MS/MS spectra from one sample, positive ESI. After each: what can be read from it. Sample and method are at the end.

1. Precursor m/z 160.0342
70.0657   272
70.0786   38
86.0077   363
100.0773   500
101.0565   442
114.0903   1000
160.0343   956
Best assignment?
Unknown. tR 23.4 min.

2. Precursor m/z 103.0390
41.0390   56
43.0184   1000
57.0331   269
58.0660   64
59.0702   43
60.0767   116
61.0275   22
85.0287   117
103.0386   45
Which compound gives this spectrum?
Ion formula C4H7O3+; adduct and structure open. tR 23.4 min.
Peaks:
41.0390 = C3H5+ (CH2O3 lost)
43.0184 = C2H3O+ (C2H4O2 lost)
57.0331 = C3H5O+ (CH2O2 lost)
85.0287 = C4H5O2+ (H2O lost)
103.0386 = C4H7O3+ (precursor)

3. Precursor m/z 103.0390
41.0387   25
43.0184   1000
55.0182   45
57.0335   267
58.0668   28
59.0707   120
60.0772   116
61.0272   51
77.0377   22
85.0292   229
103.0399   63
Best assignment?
Ion formula C4H7O3+; adduct and structure open. tR 23.4 min.
Peaks:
43.0184 = C2H3O+ (C2H4O2 lost)
55.0182 = C3H3O+ (CH4O2 lost)
57.0335 = C3H5O+ (CH2O2 lost)
85.0292 = C4H5O2+ (H2O lost)
103.0399 = C4H7O3+ (precursor)

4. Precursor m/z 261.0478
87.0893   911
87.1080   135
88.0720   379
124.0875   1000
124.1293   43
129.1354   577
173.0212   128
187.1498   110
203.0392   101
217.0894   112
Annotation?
Unknown. tR 23.5 min.

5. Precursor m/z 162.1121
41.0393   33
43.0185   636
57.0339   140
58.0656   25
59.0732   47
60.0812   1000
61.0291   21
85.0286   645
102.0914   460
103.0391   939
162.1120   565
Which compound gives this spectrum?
Ion formula C7H16NO3+; adduct and structure open. tR 23.7 min.
Peaks:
43.0185 = C2H3O+
57.0339 = C3H5O+
60.0812 = C3H10N+
85.0286 = C4H5O2+ (C3H11NO lost)
102.0914 = C5H12NO+ (C2H4O2 lost)
103.0391 = C4H7O3+ (C3H9N lost)
162.1120 = C7H16NO3+ (precursor)

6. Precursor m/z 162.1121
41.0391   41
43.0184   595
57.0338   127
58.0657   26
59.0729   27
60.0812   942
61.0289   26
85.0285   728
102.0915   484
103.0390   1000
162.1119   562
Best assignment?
Ion formula C7H16NO3+; adduct and structure open. Class: Organonitrogen compounds. tR 23.7 min.
Peaks:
41.0391 = C3H5+
43.0184 = C2H3O+
57.0338 = C3H5O+
60.0812 = C3H10N+
85.0285 = C4H5O2+ (C3H11NO lost)
102.0915 = C5H12NO+ (C2H4O2 lost)
103.0390 = C4H7O3+ (C3H9N lost)
162.1119 = C7H16NO3+ (precursor)

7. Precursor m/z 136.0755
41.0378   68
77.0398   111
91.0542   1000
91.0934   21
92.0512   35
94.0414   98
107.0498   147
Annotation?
Ion formula C8H10NO+; adduct and structure open. tR 23.7 min.
Peaks:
41.0378 = C3H5+ (C5H5NO lost)
91.0542 = C7H7+ (CH3NO lost)
107.0498 = C7H7O+ (CH3N lost)

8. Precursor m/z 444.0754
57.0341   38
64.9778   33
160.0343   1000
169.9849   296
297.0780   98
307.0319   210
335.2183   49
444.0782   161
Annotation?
Unknown. tR 23.8 min.

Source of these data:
Species: Homo sapiens
MS platform: 6545 Q-TOF LC/MS
Dose: 20 uL injection
Data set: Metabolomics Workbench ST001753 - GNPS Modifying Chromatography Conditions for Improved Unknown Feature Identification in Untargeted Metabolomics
Tags: GNPS
Repository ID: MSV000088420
